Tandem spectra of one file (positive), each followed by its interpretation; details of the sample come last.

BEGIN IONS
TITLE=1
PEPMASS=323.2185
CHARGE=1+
121.0998 354 C9H13+
123.0791 284 C8H11O+
131.0840 374 C10H11+
133.0997 379 C10H13+
135.0789 298 C9H11O+
145.0994 434 C11H13+
147.0787 300 C10H11O+
147.1151 297 C11H15+
149.0944 312 C10H13O+
157.0992 382 C12H13+
159.1149 370 C12H15+
161.0940 399 C11H13O+
163.1098 287 C11H15O+
171.1148 343 C13H15+
173.1303 278 C13H17+
175.1095 374 C12H15O+
185.0938 284
185.1304 298
187.1096 264
189.0888 325
189.1251 306 C13H17O+
203.1041 434
217.1199 381
231.0988 412
231.1353 377
245.1143 338
245.1505 326 C16H21O2+ loss of C3H10O2
263.1240 388
263.1610 359 C16H23O3+ loss of C3H8O
273.1816 999 C18H25O2+ loss of CH6O2
291.1191 295
291.1554 455
291.1909 881
305.1710 386
305.2069 510 C19H29O3+ loss of H2O
323.2155 906 C19H31O4+ (precursor)
END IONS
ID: Composition C19H31O4+; not identified further. Elutes at 8.0 min.

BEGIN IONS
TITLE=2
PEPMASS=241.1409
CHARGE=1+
121.0635 19
121.0998 73 C9H13+
125.0583 46 C7H9O2+
129.0684 26
131.0840 88 C10H11+
133.0997 13
135.0789 25
135.1153 310 C10H15+
137.0943 12
139.0738 18
145.0630 17
145.0995 235 C11H13+ loss of C2H8O4
147.0787 14
147.1151 64 C11H15+ loss of C2H6O4
149.0943 100 C10H13O+ loss of C3H8O3
153.1255 879 C10H17O+ loss of C3H4O3
155.0836 33
163.1098 797 C11H15O+ loss of C2H6O3
167.1048 12
173.0940 162 C12H13O+ loss of CH8O3
181.0840 13
181.1201 999 C11H17O2+ loss of C2H4O2
191.1043 603 C12H15O2+ loss of CH6O2
199.1301 13
200.1989 19
200.2348 18
209.1147 283 C12H17O3+ loss of CH4O
223.1053 11
227.1250 500 C12H19O4+ loss of CH2
241.1405 21 C13H21O4+ (precursor)
END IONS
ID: Composition C13H21O4+; not identified further. Elutes at 8.0 min.
Possible structures for C13H20O4 [M+H]+ (probability): methyl 7-(3-hydroxy-5-oxocyclopenten-1-yl)heptanoate, COC(=O)CCCCCCC1=CC(O)CC1=O: 0.09; methyl 7-(2,5-dioxocyclopentyl)heptanoate, COC(=O)CCCCCCC1C(=O)CCC1=O: 0.09; methyl 7-(2-methyl-5-oxo-2H-furan-4-yl)heptanoate, COC(=O)CCCCCCC1=CC(C)OC1=O: 0.04; methyl 7-(4-hydroxy-5-oxocyclopenten-1-yl)heptanoate, COC(=O)CCCCCCC1=CCC(O)C1=O: 0.04; none of these: 0.74

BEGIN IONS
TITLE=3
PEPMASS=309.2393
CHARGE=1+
121.0998 150 C9H13+
123.0791 107 C8H11O+
125.0947 137 C8H13O+
133.0996 187 C10H13+
135.0789 135 C9H11O+
135.1152 216 C10H15+
145.0995 157 C11H13+
147.1151 212 C11H15+
151.1099 230 C10H15O+
157.0994 105 C12H13+
159.1149 106 C12H15+
161.0943 109 C11H13O+
161.1306 245 C12H17+
163.1099 154 C11H15O+
165.1255 183 C11H17O+
171.1147 151
175.1095 141
175.1460 106 C13H19+
179.1408 100 C12H19O+
185.1302 115
189.0886 124
189.1252 171
203.1042 110
203.1253 97
207.0992 123
217.1196 188
231.1353 171
249.1092 140
249.1458 180
259.1299 102
259.2027 140 C18H27O+ loss of CH6O2
277.1399 208
277.2129 999 C18H29O2+ loss of CH4O
277.2602 194
291.1915 100
309.2367 162 C19H33O3+ (precursor)
END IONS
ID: Composition C19H33O3+; not identified further. Elutes at 8.0 min.
Possible structures for C19H32O3 [M+H]+ (probability): CCC=CCC1C(=O)CCC1CCCCCCCC(=O)OC: 0.20; methyl 8-(5-hexylfuran-2-yl)octanoate, CCCCCCc1ccc(CCCCCCCC(=O)OC)o1: 0.06; none of these: 0.74

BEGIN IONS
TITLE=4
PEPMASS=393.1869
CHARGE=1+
199.1094 99 C14H15O+
213.1248 98 C15H17O+
217.1198 85 C14H17O2+
227.1040 111 C15H15O2+
227.1405 89 C16H19O+
231.1352 87 C15H19O2+
241.1195 145 C16H17O2+
245.1143 112 C15H17O3+
255.0985 83
255.1349 180 C17H19O2+
259.1294 107 C16H19O3+
269.1143 108
269.1506 105 C18H21O2+
273.1090 96 C16H17O4+
273.1454 185 C17H21O3+
283.1296 197 C18H19O3+
287.1244 93 C17H19O4+
287.1611 131 C18H23O3+
297.1451 117 C19H21O3+ loss of C2H8O4
301.1399 242 C18H21O4+ loss of C3H8O3
301.1758 85 C19H25O3+ loss of C2H4O4
315.1553 225 C19H23O4+ loss of C2H6O3
315.1911 86 C20H27O3+ loss of CH2O4
319.1496 127 C18H23O5+ loss of C3H6O2
329.1345 108 C19H21O5+ loss of C2H8O2
333.1299 93 C18H21O6+ loss of C3H8O
333.1655 240 C19H25O5+ loss of C2H4O2
343.1499 178 C20H23O5+ loss of CH6O2
343.1862 89
347.1812 93 C20H27O5+ loss of CH2O2
361.1228 104
361.1600 282 C20H25O6+ loss of CH4O
361.1970 85
375.1757 150 C21H27O6+ loss of H2O
375.2124 82
393.1847 999 C21H29O7+ (precursor)
END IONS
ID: Ion C21H29O7+, likely [M+H]+ of C21H28O7; structure open. Elutes at 8.0 min.

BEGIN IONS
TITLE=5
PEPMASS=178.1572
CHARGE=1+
120.0794 26 C8H10N+ loss of C4H10
122.0305 12
133.0996 169 C10H13+ loss of C2H7N
134.0949 19 C9H12N+ loss of C3H8
136.0742 9
136.1105 20 C9H14N+ loss of C3H6
137.0774 25
148.1105 9 C10H14N+ loss of C2H6
149.0215 23
149.1183 13
150.0249 100
160.1102 6
162.1258 152 C11H16N+ loss of CH4
163.1337 7
176.1413 88
178.1568 999 C12H20N+ (precursor)
END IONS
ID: Ion C12H20N+, likely [M+H]+ of C12H19N; structure open. Class: Benzene and substituted derivatives. Elutes at 7.9 min.
Possible structures for C12H19N [M+H]+ (probability): 2,6-Diisopropylaniline, CC(C)c1cccc(C(C)C)c1N: 0.30; none of these: 0.70

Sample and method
Listed for the study as a whole: Synechococcus, environmental samples
MS platform: Orbitrap Fusion
Study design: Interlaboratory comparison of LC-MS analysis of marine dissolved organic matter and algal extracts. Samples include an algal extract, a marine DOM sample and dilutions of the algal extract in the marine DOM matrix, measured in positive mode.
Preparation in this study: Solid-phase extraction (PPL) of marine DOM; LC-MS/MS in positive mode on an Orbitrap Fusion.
Material: algal extract diluted in marine DOM
Method: positive mode MS2, Orbitrap Fusion
Data set: DOM Interlab-LCMS 2021 - lab20
